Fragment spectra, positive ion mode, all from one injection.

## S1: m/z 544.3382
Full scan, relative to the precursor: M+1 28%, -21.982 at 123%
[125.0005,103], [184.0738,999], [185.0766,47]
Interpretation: C28H51NO7P+; most likely C28H50NO7P as [M+H]+. No structure assigned. Class: Glycerophospholipids. Elutes at 1.9 min. CE 15.
Peaks: m/z 184.0738 C5H15NO4P+; m/z 125.0005 C2H6O4P+

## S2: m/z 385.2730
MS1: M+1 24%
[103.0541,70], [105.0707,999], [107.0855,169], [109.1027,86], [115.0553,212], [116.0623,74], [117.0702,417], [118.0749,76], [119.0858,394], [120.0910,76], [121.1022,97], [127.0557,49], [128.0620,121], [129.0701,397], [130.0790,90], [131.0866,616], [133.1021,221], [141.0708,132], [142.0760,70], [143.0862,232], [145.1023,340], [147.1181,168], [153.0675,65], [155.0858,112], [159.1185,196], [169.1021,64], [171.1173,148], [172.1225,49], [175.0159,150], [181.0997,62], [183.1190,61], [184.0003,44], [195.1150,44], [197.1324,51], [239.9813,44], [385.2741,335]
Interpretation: The ion is best explained as C25H37O3+. Elutes at 1.3 min. CE 15.
Peaks: m/z 385.2741 precursor; m/z 197.1324 C15H17+ (loss of C10H20O3); m/z 171.1173 C13H15+; m/z 169.1021 C13H13+; m/z 155.0858 C12H11+; m/z 147.1181 C11H15+; m/z 145.1023 C11H13+; m/z 143.0862 C11H11+; m/z 141.0708 C11H9+; m/z 133.1021 C10H13+; m/z 131.0866 C10H11+; m/z 129.0701 C10H9+; m/z 128.0620 C10H8+•; m/z 121.1022 C9H13+; m/z 119.0858 C9H11+; m/z 117.0702 C9H9+; m/z 115.0553 C9H7+; m/z 107.0855 C8H11+; m/z 105.0707 C8H9+; m/z 103.0541 C8H7+

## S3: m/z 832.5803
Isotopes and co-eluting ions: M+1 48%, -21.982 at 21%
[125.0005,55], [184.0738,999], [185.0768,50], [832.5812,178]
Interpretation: Ion formula C46H84NNaO8P+; adduct and structure open. Class: Glycerophospholipids. Another ion of the same compound would help confirm this. Elutes at 1.6 min. CE 15.

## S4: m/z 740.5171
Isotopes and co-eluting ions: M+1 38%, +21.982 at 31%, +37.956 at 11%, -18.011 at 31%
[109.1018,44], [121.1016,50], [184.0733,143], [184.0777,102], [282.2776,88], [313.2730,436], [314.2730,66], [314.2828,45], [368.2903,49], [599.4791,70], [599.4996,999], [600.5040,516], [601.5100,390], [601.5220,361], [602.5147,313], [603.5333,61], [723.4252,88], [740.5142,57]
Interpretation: Ion formula C41H75NO8P+; adduct and structure open. Class: Glycerophospholipids. Elutes at 2.3 min. CE 15.
Peaks: m/z 603.5333 C39H71O4+ (loss of C2H4NO4P); m/z 602.5147 C38H68NO4+ (loss of C3H7O4P); m/z 601.5220 C39H69O4+ (loss of C2H6NO4P); m/z 599.4791 C35H68O5P+ (loss of C6H7NO3); m/z 314.2828 C22H36N+; m/z 313.2730 C19H37O3+; m/z 282.2776 C18H36NO+; m/z 184.0733 C5H15NO4P+; m/z 121.1016 C9H13+; m/z 109.1018 C8H13+

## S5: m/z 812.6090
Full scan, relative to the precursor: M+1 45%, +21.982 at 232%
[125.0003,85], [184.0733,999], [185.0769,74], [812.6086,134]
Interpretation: [M+H]+ of PC 38:3, C46H86NO8P (rule-based lipid annotation). Only the total of carbons and double bonds is known. Elutes at 2.4 min. CE 15.
Peaks: m/z 812.6086 precursor; m/z 184.0733 C5H15NO4P+; m/z 125.0003 C2H6O4P+

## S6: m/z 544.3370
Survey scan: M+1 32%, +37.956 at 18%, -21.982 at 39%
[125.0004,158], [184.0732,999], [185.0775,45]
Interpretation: C28H51NO7P+; most likely C28H50NO7P as [M+H]+. No structure assigned. Class: Glycerophospholipids. Elutes at 2.9 min. CE 15.
Peaks: m/z 184.0732 C5H15NO4P+; m/z 125.0004 C2H6O4P+

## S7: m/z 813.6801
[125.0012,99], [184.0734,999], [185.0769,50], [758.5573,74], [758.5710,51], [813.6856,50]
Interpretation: Lipid SM 42:2;O2 (C47H93N2O6P, [M+H]+); chains and positions are not fixed. Elutes at 2.4 min. CE 15.
Peaks: m/z 813.6856 precursor; m/z 184.0734 C5H15NO4P+; m/z 125.0012 C2H6O4P+

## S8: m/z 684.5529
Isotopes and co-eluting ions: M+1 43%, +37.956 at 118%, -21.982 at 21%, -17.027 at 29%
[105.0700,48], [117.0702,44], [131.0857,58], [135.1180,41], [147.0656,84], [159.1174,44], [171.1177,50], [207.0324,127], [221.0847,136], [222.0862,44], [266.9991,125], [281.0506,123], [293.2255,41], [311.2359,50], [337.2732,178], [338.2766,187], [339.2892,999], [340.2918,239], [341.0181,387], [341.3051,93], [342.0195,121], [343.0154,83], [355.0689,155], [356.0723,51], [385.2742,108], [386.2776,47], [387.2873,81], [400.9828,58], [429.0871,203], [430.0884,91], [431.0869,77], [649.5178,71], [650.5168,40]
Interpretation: Lipid: DG 40:7 (C43H70O5, [M+NH4]+). Elutes at 1.2 min. CE 15.
Peaks: m/z 650.5168 C42H68NO4+ (loss of CH6O); m/z 649.5178 C43H69O4+ (loss of H2O + NH3); m/z 387.2873 C25H39O3+; m/z 385.2742 C25H37O3+; m/z 341.3051 C21H41O3+; m/z 339.2892 C21H39O3+; m/z 337.2732 C21H37O3+; m/z 311.2359 C22H31O+; m/z 293.2255 C22H29+; m/z 221.0847 C15H11NO+•; m/z 171.1177 C13H15+; m/z 159.1174 C12H15+; m/z 147.0656 C6H11O4+; m/z 135.1180 C10H15+; m/z 131.0857 C10H11+; m/z 117.0702 C9H9+; m/z 105.0700 C8H9+

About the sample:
Mass spectrometer: Waters SYNAPT G2-S
